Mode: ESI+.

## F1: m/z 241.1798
79.0548:14[C6H7+ (loss of C8H18O3)] 81.0705:64[C6H9+ (loss of C8H16O3)] 83.0498:5[C5H7O+ (loss of C9H18O2)] 83.0861:13[C6H11+ (loss of C8H14O3)] 85.0653:100[C5H9O+ (loss of C9H16O2)] 86.0686:7 91.0547:10[C7H7+ (loss of C7H18O3)] 93.0703:40[C7H9+ (loss of C7H16O3)] 95.0860:34[C7H11+ (loss of C7H14O3)] 97.0652:12[C6H9O+ (loss of C8H16O2)] 97.1016:5[C7H13+ (loss of C7H12O3)] 99.0809:6[C6H11O+ (loss of C8H14O2)] 105.0703:5[C8H9+ (loss of C6H16O3)] 107.0858:23[C8H11+ (loss of C6H14O3)] 109.1015:8[C8H13+ (loss of C6H12O3)] 111.0807:8[C7H11O+ (loss of C7H14O2)] 117.0700:10[C9H9+ (loss of C5H16O3)] 121.1014:17[C9H13+ (loss of C5H12O3)] 131.0856:11[C10H11+ (loss of C4H14O3)] 133.1012:15 135.1168:27[C10H15+ (loss of C4H10O3)] 149.1324:42[C11H17+ (loss of C3H8O3)] 150.1357:7 159.1167:27[C12H15+ (loss of C2H10O3)] 177.1274:13[C12H17O+ (loss of C2H8O2)] 195.1379:16[C12H19O2+ (loss of C2H6O)] 223.1690:8[C14H23O2+ (loss of H2O)] 241.1783:8[C14H25O3+ precursor]
Interpretation: Composition C14H25O3+; not identified further. Retention 4.6 min.

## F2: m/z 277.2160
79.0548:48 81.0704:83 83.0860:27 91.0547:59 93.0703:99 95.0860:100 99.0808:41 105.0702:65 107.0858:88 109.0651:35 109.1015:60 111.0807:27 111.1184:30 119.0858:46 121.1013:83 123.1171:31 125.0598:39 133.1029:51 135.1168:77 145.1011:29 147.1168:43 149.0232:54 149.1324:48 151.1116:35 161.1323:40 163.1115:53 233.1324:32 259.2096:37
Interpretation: Unknown. Retention 4.7 min.

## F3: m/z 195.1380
79.0548:31[C6H7+ (loss of C6H12O2)] 81.0705:100[C6H9+ (loss of C6H10O2)] 83.0497:13[C5H7O+ (loss of C7H12O)] 83.0861:20[C6H11+ (loss of C6H8O2)] 91.0547:29[C7H7+ (loss of C5H12O2)] 93.0703:73[C7H9+ (loss of C5H10O2)] 95.0860:61[C7H11+ (loss of C5H8O2)] 97.0652:17[C6H9O+ (loss of C6H10O)] 105.0702:12[C8H9+ (loss of C4H10O2)] 107.0859:50[C8H11+ (loss of C4H8O2)] 109.1015:87[C8H13+ (loss of C4H6O2)] 111.0807:36[C7H11O+ (loss of C5H8O)] 117.0701:16[C9H9+ (loss of C3H10O2)] 121.1013:24[C9H13+ (loss of C3H6O2)] 123.1169:13[C9H15+ (loss of C3H4O2)] 125.0962:24[C8H13O+ (loss of C4H6O)] 131.0856:17[C10H11+ (loss of C2H8O2)] 133.1012:41[C10H13+ (loss of C2H6O2)] 135.1169:44[C10H15+ (loss of C2H4O2)] 139.0753:25[C8H11O2+ (loss of C4H8)] 149.1325:75[C11H17+ (loss of CH2O2)] 150.1358:12 151.1118:12[C10H15O+ (loss of C2H4O)] 151.1481:14[C11H19+ (loss of CO2)] 159.1168:31[C12H15+ (loss of 2 H2O)] 167.1430:34[C11H19O+ (loss of CO)] 177.1273:24[C12H17O+ (loss of H2O)] 195.1378:60[C12H19O2+ precursor]
Interpretation: Composition C12H19O2+; not identified further. Co-elutes with F1, which gives this ion as a fragment: possibly formed in the source. Retention 4.7 min.

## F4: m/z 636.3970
81.0705:23[C6H9+] 83.0861:21[C6H11+] 87.0447:16[C4H7O2+] 89.0602:44[C4H9O2+] 93.0703:17[C7H9+] 95.0860:18[C7H11+] 97.1016:52[C7H13+] 107.0858:28[C8H11+] 109.1015:25[C8H13+] 123.0807:15[C8H11O+] 125.0962:83[C8H13O+] 133.0860:30[C6H13O3+] 133.1012:28[C10H13+] 151.1116:22[C10H15O+] 153.0911:15[C9H13O2+] 171.1037:17[C12H13N+•] 171.1379:21[C10H19O2+] 189.1119:73[C9H17O4+] 227.1275:100[C12H19O4+] 228.1306:22 245.1421:32[C15H19NO2+•] 299.0611:20[C9H15O11+] 397.2296:16 415.2314:26[C21H35O8+] 431.2644:20[C22H39O8+] 583.3502:23[C31H51O10+ (loss of 2 H2O + NH3)] 601.3616:16[C31H53O11+ (loss of H2O + NH3)] 636.3914:19[C31H58NO12+ precursor]
Interpretation: Composition C31H58NO12+; not identified further. Retention 4.7 min.

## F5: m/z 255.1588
79.0548:5[C6H7+ (loss of C8H16O4)] 81.0704:8[C6H9+ (loss of C8H14O4)] 83.0860:4[C6H11+ (loss of C8H12O4)] 93.0703:10[C7H9+ (loss of C7H14O4)] 95.0496:3 95.0859:18[C7H11+ (loss of C7H12O4)] 97.0651:3 99.0444:3 105.0702:2 107.0495:4 107.0858:13[C8H11+ (loss of C6H12O4)] 109.1014:6[C8H13+ (loss of C6H10O4)] 117.0700:3 119.0857:6[C9H11+ (loss of C5H12O4)] 121.0651:3 121.1013:10[C9H13+ (loss of C5H10O4)] 133.1012:2 135.1168:36[C10H15+ (loss of C4H8O4)] 136.1201:5 145.1010:17[C11H13+ (loss of C3H10O4)] 163.1116:60[C11H15O+ (loss of C3H8O3)] 164.1150:9 181.1221:13[C11H17O2+ (loss of C3H6O2)] 209.1166:4[C12H17O3+ (loss of C2H6O)] 211.2054:3 227.1275:100[C12H19O4+ (loss of C2H4)] 228.1310:17 237.1845:3
Interpretation: Ion C14H23O4+, likely [M+H]+ of C14H22O4; structure open. Retention 4.7 min.

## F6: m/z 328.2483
79.0548:38[C6H7+] 81.0704:46[C6H9+] 83.0861:27[C6H11+] 91.0547:36[C7H7+] 93.0703:100[C7H9+] 95.0860:47[C7H11+] 97.1016:37[C7H13+] 98.9846:74 99.0445:20[C5H7O2+] 99.0808:53[C6H11O+] 105.0702:21[C8H9+] 107.0859:42[C8H11+] 109.1014:43[C8H13+] 111.0807:23[C7H11O+] 119.0857:31[C9H11+] 121.1013:36[C9H13+] 125.0962:53[C8H13O+] 133.1012:29[C10H13+ (loss of C8H21NO4)] 137.0960:21[C9H13O+ (loss of C9H21NO3)] 151.1117:33[C10H15O+ (loss of C8H19NO3)] 155.1065:20[C9H15O2+ (loss of C9H19NO2)] 161.1323:22[C12H17+ (loss of C6H17NO4)] 163.1117:20[C11H15O+ (loss of C7H19NO3)] 173.1195:21[C12H15N+•] 179.1429:22[C12H19O+ (loss of C6H15NO3)] 189.1120:50[C9H17O4+ (loss of C9H17N)] 275.2005:20[C18H27O2+ (loss of 2 H2O + NH3)] 277.2159:69
Interpretation: Composition C18H34NO4+; not identified further. Retention 4.7 min.

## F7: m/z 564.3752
79.0548:10[C6H7+] 81.0704:9[C6H9+] 83.0861:16[C6H11+] 97.1016:60[C7H13+] 107.0858:24[C8H11+] 125.0962:100[C8H13O+] 126.0996:10 135.0805:7[C9H11O+] 143.1066:24[C8H15O2+] 153.0909:12[C9H13O2+] 171.1014:14[C9H15O3+] 189.1120:78[C9H17O4+] 190.1154:10 199.1326:11[C11H19O3+] 217.1432:22[C11H21O4+] 227.1275:28[C12H19O4+] 245.1380:27[C12H21O5+] 267.1952:7[C16H27O3+] 359.2426:35[C19H35O6+] 360.2460:9 369.2266:34 370.2303:9 387.2374:79[C20H35O7+ (loss of C8H19NO3)] 388.2409:22 511.3268:16[C28H47O8+ (loss of 2 H2O + NH3)] 512.3293:6 529.3373:26[C28H49O9+ (loss of H2O + NH3)] 530.3410:10
Interpretation: Ion C28H54NO10+, likely [M+NH4]+ of C28H50O10; structure open. Retention 4.7 min.

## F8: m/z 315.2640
81.0704:4 83.0861:4[C6H11+] 88.0762:2 95.0859:5[C7H11+] 97.1016:5[C7H13+] 101.0601:13[C5H9O2+] 107.0858:2 109.1015:4 111.0444:3 115.0868:100[C5H11N2O+] 116.0708:19[C5H10NO2+ (loss of C12H25NO)] 116.0901:6 121.1013:2 129.0546:3 133.0968:7[C5H13N2O2+ (loss of C12H22O)] 147.0650:3 149.0596:4[C9H9O2+ (loss of C8H26N2O)] 212.2007:3 226.2163:53[C14H28NO+ (loss of C3H7NO2)] 227.2195:10 254.2476:3 270.2419:5[C16H32NO2+ (loss of CH3NO)] 281.2109:3 287.2688:11[C16H35N2O2+ (loss of CO)] 288.2725:3 297.2532:12[C17H33N2O2+ (loss of H2O)] 298.2526:2 315.2638:3[C17H35N2O3+ precursor]
Interpretation: Ion C17H35N2O3+, likely [M+H]+ of C17H34N2O3; structure open. Retention 4.7 min.

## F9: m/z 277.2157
79.0548:23[C6H7+ (loss of C12H22O2)] 81.0705:46[C6H9+ (loss of C12H20O2)] 83.0860:13[C6H11+ (loss of C12H18O2)] 91.0547:27[C7H7+ (loss of C11H22O2)] 93.0703:49[C7H9+ (loss of C11H20O2)] 95.0860:46[C7H11+ (loss of C11H18O2)] 99.0808:19[C6H11O+ (loss of C12H18O)] 105.0703:28[C8H9+ (loss of C10H20O2)] 107.0858:41[C8H11+ (loss of C10H18O2)] 109.0651:21[C7H9O+ (loss of C11H20O)] 109.1014:30[C8H13+ (loss of C10H16O2)] 117.0701:17[C9H9+ (loss of C9H20O2)] 119.0858:30[C9H11+ (loss of C9H18O2)] 121.1014:34[C9H13+ (loss of C9H16O2)] 123.1170:14[C9H15+ (loss of C9H14O2)] 133.1012:24[C10H13+ (loss of C8H16O2)] 135.1168:32[C10H15+ (loss of C8H14O2)] 145.1010:18[C11H13+ (loss of C7H16O2)] 147.1169:19[C11H15+ (loss of C7H14O2)] 149.0233:25 149.0962:14[C10H13O+ (loss of C8H16O)] 149.1325:18[C11H17+ (loss of C7H12O2)] 151.1116:22[C10H15O+ (loss of C8H14O)] 161.1325:16[C12H17+ (loss of C6H12O2)] 163.1118:19[C11H15O+ (loss of C7H14O)] 233.1328:20 259.2095:18 277.2159:100[C18H29O2+ precursor]
Interpretation: Composition C18H29O2+; not identified further. May be an in-source fragment of F6. Retention 4.7 min.

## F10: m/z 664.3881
81.0703:10[C6H9+] 83.0862:10[C6H11+] 93.0702:11[C7H9+] 95.0860:8[C7H11+] 97.1016:27[C7H13+] 107.0858:19[C8H11+] 109.1015:16[C8H13+] 125.0962:48[C8H13O+] 133.1012:31[C10H13+] 137.0596:13[C8H9O2+] 151.1118:24[C10H15O+] 153.0910:10[C9H13O2+] 171.1017:13[C9H15O3+] 184.0736:11[C9H12O4+•] 189.1120:43[C9H17O4+] 215.1274:15[C11H19O4+] 227.1276:100[C12H19O4+] 228.1311:16 245.1380:16[C12H21O5+] 253.1431:23[C14H21O4+] 397.2293:15 415.2324:23[C21H35O8+] 423.2372:16 441.2480:29[C23H37O8+] 442.2518:10 459.2585:27[C23H39O9+] 611.3413:12[C32H51O11+ (loss of 2 H2O + NH3)] 629.3535:11[C32H53O12+ (loss of H2O + NH3)]
Interpretation: Ion C32H58NO13+, likely [M+NH4]+ of C32H54O13; structure open. Retention 4.8 min.

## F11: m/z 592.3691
79.0548:8[C6H7+] 81.0704:6[C6H9+] 83.0861:15[C6H11+] 97.1016:58[C7H13+] 98.1049:4 107.0858:18[C8H11+] 125.0962:96[C8H13O+] 126.0995:8 135.0805:7[C9H11O+] 143.1066:12[C8H15O2+] 153.0909:16[C9H13O2+] 171.1014:29[C9H15O3+] 189.1120:98[C9H17O4+] 190.1154:10 227.1276:100[C12H19O4+] 228.1309:14 245.1381:28[C12H21O5+] 369.2268:49[C20H33O6+] 370.2303:11 387.2374:68[C20H35O7+] 388.2406:19 397.2217:13 415.2322:36[C21H35O8+ (loss of C8H19NO3)] 416.2355:10 539.3209:29[C29H47O9+ (loss of 2 H2O + NH3)] 540.3245:11 557.3315:25[C29H49O10+ (loss of H2O + NH3)] 558.3351:11
Interpretation: Ion C29H54NO11+, likely [M+NH4]+ of C29H50O11; structure open. Retention 4.8 min.

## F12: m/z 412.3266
81.0704:3 87.0446:3 89.0602:100[C4H9O2+] 90.0635:5 93.0703:3 95.0860:4 97.0653:3 99.0444:3 107.0858:4 113.1327:3 115.0756:3 117.0911:4 121.1012:3 125.0962:4[C8H13O+] 133.0860:49[C6H13O3+] 134.0893:4 145.1011:5[C11H13+] 157.1587:4 177.1121:16[C8H17O4+] 201.1846:12[C12H25O2+] 210.1399:3 241.1947:4 245.2109:4 251.1797:8 269.1898:11 283.1748:11[C12H27O7+ (loss of C8H19N)] 395.2994:25[C20H43O7+ (loss of NH3)] 396.3028:7
Interpretation: Ion C20H46NO7+, likely [M+NH4]+ of C20H42O7; structure open. Likely class: Organooxygen compounds. Retention 4.8 min.
Ranked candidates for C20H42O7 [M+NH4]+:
  CCCCCCCCOCCOCCOCCOCCOCCOCCO, p=38%
  CCCCC(CC)COCCOCCOCCOCCOCCOCCO, p=4%
  something else, p=58%

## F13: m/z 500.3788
81.0704:7[C6H9+] 87.0446:7[C4H7O2+] 89.0602:100[C4H9O2+] 90.0636:6 93.0703:8[C7H9+] 95.0860:11[C7H11+] 99.0445:8[C5H7O2+] 107.0859:10[C8H11+] 109.1014:6[C8H13+] 111.0808:6[C7H11O+] 117.0913:6[C6H13O2+] 123.0806:6[C8H11O+] 125.0962:13[C8H13O+] 133.0860:54[C6H13O3+] 135.0804:6[C9H11O+] 149.0961:10[C10H13O+] 151.1118:11[C10H15O+] 153.0909:10[C9H13O2+] 165.0909:6[C10H13O2+] 167.1066:16[C10H15O2+] 177.1145:19[C11H15NO+•] 183.1015:15[C10H15O3+] 195.1015:26[C11H15O3+] 201.1847:12[C12H25O2+] 245.2108:6[C14H29O3+] 277.1797:12 295.1901:18 483.3569:11
Interpretation: Ion C24H54NO9+, likely [M+NH4]+ of C24H50O9; structure open. Retention 4.9 min.
Ranked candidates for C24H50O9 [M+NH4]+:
  CCCCCCCCOCCOCCOCCOCCOCCOCCOCCOCCO, p=37%
  something else, p=63%

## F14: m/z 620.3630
79.0548:3 81.0704:3 83.0860:8[C6H11+] 97.1015:33[C7H13+] 98.1048:3 107.0858:10[C8H11+] 109.1014:3 125.0961:53[C8H13O+] 126.0994:5 135.0804:6[C9H11O+] 143.1065:4 153.0908:18[C9H13O2+] 171.1013:17[C9H15O3+] 189.1119:54[C9H17O4+] 190.1152:6 227.1275:100[C12H19O4+] 228.1308:15 245.1379:12[C12H21O5+] 379.2108:8 397.2216:45[C21H33O7+] 398.2250:12 415.2321:51[C21H35O8+] 416.2354:14 549.3050:7[C30H45O9+ (loss of H9NO3)] 567.3157:15[C30H47O10+ (loss of 2 H2O + NH3)] 568.3190:6 585.3260:13[C30H49O11+ (loss of H2O + NH3)] 586.3295:5
Interpretation: Best ion formula, uncertain: C30H54NO12+. Retention 4.9 min.

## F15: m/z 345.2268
81.0704:13[C6H9+] 83.0497:13[C5H7O+] 83.0860:10[C6H11+] 91.0547:100[C7H7+] 93.0703:6[C7H9+] 95.0859:11[C7H11+] 97.1016:8[C7H13+] 101.0601:69[C5H9O2+] 107.0858:10[C8H11+] 109.1014:7[C8H13+] 111.0443:82[C6H7O2+] 111.0805:6[C7H11O+] 112.0476:6 119.0857:17[C9H11+] 121.1013:11[C9H13+] 125.0961:6[C8H13O+] 129.0546:62[C6H9O3+] 147.0650:43[C6H11O4+ (loss of C12H22O2)] 163.1479:37[C12H19+ (loss of C6H14O6)] 181.1585:35[C12H21O+ (loss of C6H12O5)] 182.1623:5 199.1691:31[C12H23O2+ (loss of C6H10O4)] 200.1723:5 241.2352:9 254.2475:72 255.2506:5 309.2056:8[C18H29O4+ (loss of 2 H2O)] 327.2159:5[C18H31O5+ (loss of H2O)]
Interpretation: Ion C18H33O6+, likely [M+H]+ of C18H32O6; structure open. Retention 4.9 min.
Ranked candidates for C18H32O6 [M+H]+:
  O=C(O)CCCCCCCCCCCOC(=O)CCCCC(=O)O (in silico), p=12%
  something else, p=88%

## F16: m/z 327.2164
79.0548:9[C6H7+] 81.0704:30[C6H9+] 83.0497:27[C5H7O+] 83.0861:26[C6H11+] 93.0703:23[C7H9+] 95.0860:28[C7H11+] 97.0652:10[C6H9O+] 97.1016:16[C7H13+] 99.0444:22[C5H7O2+] 101.0601:95[C5H9O2+] 107.0858:24[C8H11+] 109.1015:21[C8H13+] 111.0443:100[C6H7O2+] 111.0806:15[C7H11O+] 112.0477:9 121.1013:20[C9H13+] 123.1169:8[C9H15+] 125.0961:13[C8H13O+] 129.0547:63[C6H9O3+ (loss of C12H22O2)] 129.0658:26 135.1169:13[C10H15+ (loss of C8H16O5)] 139.1118:8[C9H15O+ (loss of C9H16O4)] 147.0650:29[C6H11O4+ (loss of C12H20O)] 163.1480:39[C12H19+ (loss of C6H12O5)] 181.1586:29[C12H21O+ (loss of C6H10O4)] 193.0494:14 199.1689:9[C12H23O2+ (loss of C6H8O3)] 226.2164:17
Interpretation: Best ion formula, uncertain: C18H31O5+. Retention 4.9 min.

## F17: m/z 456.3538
81.0704:15[C6H9+] 83.0497:8[C5H7O+] 89.0602:100[C4H9O2+] 91.0557:8 93.0704:22[C7H9+] 95.0496:9[C6H7O+] 95.0860:16[C7H11+] 97.0652:10[C6H9O+] 99.0444:13[C5H7O2+] 105.0703:8[C8H9+] 107.0859:16[C8H11+] 109.0663:11 109.1015:14[C8H13+] 111.0808:11[C7H11O+] 119.0857:25[C9H11+] 121.1013:11[C9H13+] 123.0807:9[C8H11O+] 125.0962:15[C8H13O+] 133.0860:54[C6H13O3+] 133.1028:10 135.0822:11 135.1168:8[C10H15+] 147.1166:8[C11H15+] 149.0981:8 177.1125:19[C8H17O4+] 201.1877:12 245.2154:8 439.3271:18[C22H47O8+ (loss of NH3)]
Interpretation: Ion C22H50NO8+, likely [M+NH4]+ of C22H46O8; structure open. Likely class: Organooxygen compounds. Retention 4.9 min.
Ranked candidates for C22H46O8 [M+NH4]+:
  CCCCCCCCOCCOCCOCCOCCOCCOCCOCCO, p=28%
  CCCCC(CC)COCCOCCOCCOCCOCCOCCOCCO, p=3%
  something else, p=69%

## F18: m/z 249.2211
79.0548:15[C6H7+ (loss of C11H22O)] 81.0704:81[C6H9+ (loss of C11H20O)] 82.0737:6 83.0861:12[C6H11+ (loss of C11H18O)] 91.0547:9[C7H7+ (loss of C10H22O)] 93.0703:29[C7H9+ (loss of C10H20O)] 95.0860:100[C7H11+ (loss of C10H18O)] 96.0892:8 97.0652:5[C6H9O+ (loss of C11H20)] 97.1015:7[C7H13+ (loss of C10H16O)] 105.0702:8[C8H9+ (loss of C9H20O)] 107.0858:23[C8H11+ (loss of C9H18O)] 109.1015:51[C8H13+ (loss of C9H16O)] 110.1048:4 119.0857:8[C9H11+ (loss of C8H18O)] 121.1013:31[C9H13+ (loss of C8H16O)] 123.1170:18[C9H15+ (loss of C8H14O)] 133.1012:12[C10H13+ (loss of C7H16O)] 135.1168:50[C10H15+ (loss of C7H14O)] 136.1201:6 147.1167:11[C11H15+ (loss of C6H14O)] 149.1324:38[C11H17+ (loss of C6H12O)] 150.1358:4 161.1324:10[C12H17+ (loss of C5H12O)] 175.1480:9[C13H19+ (loss of C4H10O)] 189.1637:5[C14H21+ (loss of C3H8O)] 231.2105:17[C17H27+ (loss of H2O)] 249.2210:74[C17H29O+ precursor]
Interpretation: Composition C17H29O+; not identified further. Retention 4.9 min.

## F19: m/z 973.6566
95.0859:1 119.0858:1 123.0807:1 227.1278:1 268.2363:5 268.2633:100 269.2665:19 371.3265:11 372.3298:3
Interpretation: Unassigned. Retention 4.9 min.

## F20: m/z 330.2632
79.0548:35[C6H7+] 81.0704:97[C6H9+] 83.0497:20[C5H7O+] 83.0860:38[C6H11+] 91.0546:24[C7H7+] 93.0703:63[C7H9+] 95.0859:66[C7H11+] 97.1016:28[C7H13+] 105.0702:26[C8H9+] 107.0858:41[C8H11+] 109.1014:95[C8H13+] 111.0807:22[C7H11O+] 119.0857:37[C9H11+] 121.1013:42[C9H13+] 123.1169:29[C9H15+] 125.0961:30[C8H13O+] 133.1012:28[C10H13+ (loss of C8H23NO4)] 135.1168:29[C10H15+ (loss of C8H21NO4)] 139.1116:42[C9H15O+ (loss of C9H21NO3)] 147.1167:26[C11H15+ (loss of C7H21NO4)] 149.1324:25[C11H17+ (loss of C7H19NO4)] 155.1065:48[C9H15O2+ (loss of C9H21NO2)] 161.1323:22[C12H17+ (loss of C6H19NO4)] 173.1173:100[C9H17O3+ (loss of C9H19NO)] 193.1222:21 211.1326:22 277.2159:77[C18H29O2+ (loss of 2 H2O + NH3)] 295.2261:43[C18H31O3+ (loss of H2O + NH3)]
Interpretation: Ion C18H36NO4+, likely [M+NH4]+ of C18H32O4; structure open. Retention 4.9 min.

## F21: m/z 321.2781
79.0548:23[C6H7+] 81.0704:82[C6H9+] 83.0861:23[C6H11+] 87.0446:24[C4H7O2+] 91.0547:26[C7H7+] 93.0703:36[C7H9+] 95.0496:12[C6H7O+] 95.0860:100[C7H11+] 97.1016:18[C7H13+] 105.0702:18[C8H9+] 107.0858:32[C8H11+] 109.1014:58[C8H13+] 113.0600:29[C6H9O2+] 119.0857:24[C9H11+] 121.1013:47[C9H13+] 123.1169:26[C9H15+ (loss of C12H22O2)] 131.0855:12[C10H11+ (loss of C11H26O2)] 133.1012:25[C10H13+ (loss of C11H24O2)] 135.1168:29[C10H15+ (loss of C11H22O2)] 137.1325:12[C10H17+ (loss of C11H20O2)] 145.1010:12[C11H13+ (loss of C10H24O2)] 147.1168:17[C11H15+ (loss of C10H22O2)] 149.1325:17[C11H17+ (loss of C10H20O2)] 151.0753:14[C9H11O2+ (loss of C12H26)] 176.0831:20 285.2571:14[C21H33+ (loss of 2 H2O)] 303.2660:17 321.2769:25[C21H37O2+ precursor]
Interpretation: Composition C21H37O2+; not identified further. Retention 4.9 min.

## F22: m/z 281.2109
79.0556:20 81.0705:48[C6H9+] 83.0861:40[C6H11+ (loss of C11H18O3)] 91.0557:14 93.0703:32[C7H9+ (loss of C10H20O3)] 95.0496:24[C6H7O+ (loss of C11H22O2)] 95.0859:55[C7H11+ (loss of C10H18O3)] 97.1016:32[C7H13+ (loss of C10H16O3)] 99.0446:17 99.0809:42 105.0702:17[C8H9+ (loss of C9H20O3)] 107.0859:33[C8H11+ (loss of C9H18O3)] 109.0651:17[C7H9O+ (loss of C10H20O2)] 109.1015:44[C8H13+ (loss of C9H16O3)] 111.0807:16[C7H11O+ (loss of C10H18O2)] 119.0857:21[C9H11+ (loss of C8H18O3)] 121.1013:28[C9H13+ (loss of C8H16O3)] 123.0805:14[C8H11O+ (loss of C9H18O2)] 125.0962:14[C8H13O+ (loss of C9H16O2)] 133.0648:16[C9H9O+ (loss of C8H20O2)] 133.1029:21 135.1168:21[C10H15+ (loss of C7H14O3)] 137.0961:30[C9H13O+ (loss of C8H16O2)] 147.1170:21[C11H15+ (loss of C6H14O3)] 151.1117:46[C10H15O+ (loss of C7H14O2)] 263.2004:76[C17H27O2+ (loss of H2O)] 264.2078:15[C17H28O2+•] 281.2107:100[C17H29O3+ precursor]
Interpretation: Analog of 8-[3-oxo-2-[(E)-pent-2-enyl]cyclopenten-1-yl]octanoic acid (CCC=CCC1=C(CCCCCCCC(=O)O)CCC1=O); mass difference -12.0000, -C. Ion C17H29O3+, neutral C17H28O3. Treat the relationship as a lead only. Retention 5.0 min.

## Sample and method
Listed for the study as a whole: Homo sapiens, environmental samples
Acquired on: Orbitrap (Q-Exactive)
Preparation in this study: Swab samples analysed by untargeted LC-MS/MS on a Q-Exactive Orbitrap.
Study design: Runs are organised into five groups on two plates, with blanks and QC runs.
Material: swab
